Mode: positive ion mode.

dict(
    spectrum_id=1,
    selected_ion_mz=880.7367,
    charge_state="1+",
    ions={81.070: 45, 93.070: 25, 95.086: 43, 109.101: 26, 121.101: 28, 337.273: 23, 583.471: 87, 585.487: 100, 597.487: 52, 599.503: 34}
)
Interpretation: Lipid: TG 53:7 (C56H94O6, [M+NH4]+). It comes off at 15.3 min. CE 25.
Peaks: 599.503: C39H67O4+; 597.487: C39H65O4+; 585.487: C38H65O4+; 583.471: C38H63O4+; 121.101: C9H13+; 109.101: C8H13+; 95.086: C7H11+; 93.070: C7H9+; 81.070: C6H9+

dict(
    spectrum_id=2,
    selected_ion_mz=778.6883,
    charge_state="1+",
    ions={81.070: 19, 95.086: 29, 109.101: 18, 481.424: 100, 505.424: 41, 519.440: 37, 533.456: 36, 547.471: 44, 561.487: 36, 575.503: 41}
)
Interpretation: Lipid: TG 45:2 (C48H88O6, [M+NH4]+). Sum composition; the individual chains are not resolved. It comes off at 15.3 min. CE 25.
Peaks: 575.503: C37H67O4+; 561.487: C36H65O4+; 547.471: C35H63O4+; 533.456: C34H61O4+; 519.440: C33H59O4+; 505.424: C32H57O4+; 481.424: C30H57O4+; 109.101: C8H13+; 95.086: C7H11+; 81.070: C6H9+

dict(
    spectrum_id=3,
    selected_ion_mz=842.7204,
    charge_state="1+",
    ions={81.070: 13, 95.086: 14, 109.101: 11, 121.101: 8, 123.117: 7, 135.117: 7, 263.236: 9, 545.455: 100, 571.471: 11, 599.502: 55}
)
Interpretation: Level 3: TG 50:5 | C53H92O6 | [M+NH4]+. It comes off at 15.3 min. CE 25.
Peaks: 599.502: C39H67O4+; 571.471: C37H63O4+; 545.455: C35H61O4+; 263.236: C18H31O+; 135.117: C10H15+; 123.117: C9H15+; 121.101: C9H13+; 109.101: C8H13+; 95.086: C7H11+; 81.070: C6H9+

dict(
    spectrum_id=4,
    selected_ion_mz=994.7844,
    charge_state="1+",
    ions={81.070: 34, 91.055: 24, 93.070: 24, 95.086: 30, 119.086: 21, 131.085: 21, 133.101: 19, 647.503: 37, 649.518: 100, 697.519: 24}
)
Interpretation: [M+NH4]+ of TG 62:13, C65H100O6 (rule-based lipid annotation). Only the total of carbons and double bonds is known. It comes off at 15.3 min. CE 25.
Peaks: 697.519: C47H69O4+; 649.518: C43H69O4+; 647.503: C43H67O4+; 133.101: C10H13+; 131.085: C10H11+; 119.086: C9H11+; 95.086: C7H11+; 93.070: C7H9+; 91.055: C7H7+; 81.070: C6H9+

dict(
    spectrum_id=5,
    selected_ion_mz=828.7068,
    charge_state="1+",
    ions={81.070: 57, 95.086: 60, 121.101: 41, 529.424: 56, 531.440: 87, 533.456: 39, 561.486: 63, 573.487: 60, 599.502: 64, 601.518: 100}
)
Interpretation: Level 3: TG 49:5 | C52H90O6 | [M+NH4]+. It comes off at 15.3 min. CE 25.
Peaks: 601.518: C39H69O4+; 599.502: C39H67O4+; 573.487: C37H65O4+; 561.486: C36H65O4+; 533.456: C34H61O4+; 531.440: C34H59O4+; 529.424: C34H57O4+; 121.101: C9H13+; 95.086: C7H11+; 81.070: C6H9+

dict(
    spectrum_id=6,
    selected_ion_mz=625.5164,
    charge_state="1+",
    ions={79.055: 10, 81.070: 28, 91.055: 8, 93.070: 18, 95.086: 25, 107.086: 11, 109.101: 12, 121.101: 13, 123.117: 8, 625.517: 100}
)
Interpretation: Composition C41H69O4+; not identified further. It comes off at 15.3 min. CE 25.
Peaks: 625.517: C41H69O4+ (precursor); 123.117: C9H15+; 121.101: C9H13+; 109.101: C8H13+; 107.086: C8H11+; 95.086: C7H11+; 93.070: C7H9+; 91.055: C7H7+; 81.070: C6H9+; 79.055: C6H7+

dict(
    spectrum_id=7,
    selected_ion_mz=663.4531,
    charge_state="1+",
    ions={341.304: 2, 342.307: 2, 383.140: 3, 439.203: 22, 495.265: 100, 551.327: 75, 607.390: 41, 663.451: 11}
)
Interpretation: Putatively Tris(2,4-di-tert-butylphenyl)phosphate (C42H63O4P, [M+H]+): CC(C)(C)c1ccc(OP(=O)(Oc2ccc(C(C)(C)C)cc2C(C)(C)C)Oc2ccc(C(C)(C)C)cc2C(C)(C)C)c(C(C)(C)C)c1. Compound class: Organic acids and derivatives / Organic phosphoric acids and derivatives. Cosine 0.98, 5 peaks. It comes off at 15.3 min. CE 25.
Peaks: 663.451: C42H64O4P+ (precursor); 607.390: C38H56O4P+; 551.327: C34H48O4P+; 495.265: C30H40O4P+; 439.203: C26H32O4P+

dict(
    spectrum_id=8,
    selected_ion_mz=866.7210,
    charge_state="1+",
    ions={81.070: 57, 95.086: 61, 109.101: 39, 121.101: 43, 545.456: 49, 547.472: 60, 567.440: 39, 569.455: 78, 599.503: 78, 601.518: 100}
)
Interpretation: triacylglycerol; TG 52:7; C55H92O6; [M+NH4]+. It comes off at 15.3 min. CE 25.
Peaks: 601.518: C39H69O4+; 599.503: C39H67O4+; 569.455: C37H61O4+; 567.440: C37H59O4+; 547.472: C35H63O4+; 545.456: C35H61O4+; 121.101: C9H13+; 109.101: C8H13+; 95.086: C7H11+; 81.070: C6H9+

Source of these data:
Instrument: Thermo Q Exactive Plus Orbitrap
Study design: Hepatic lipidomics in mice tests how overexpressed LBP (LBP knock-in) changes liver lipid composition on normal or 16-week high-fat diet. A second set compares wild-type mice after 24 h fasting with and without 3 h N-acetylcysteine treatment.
Method: positive mode, reversed phase C18
Run type: pooled QC
Sample: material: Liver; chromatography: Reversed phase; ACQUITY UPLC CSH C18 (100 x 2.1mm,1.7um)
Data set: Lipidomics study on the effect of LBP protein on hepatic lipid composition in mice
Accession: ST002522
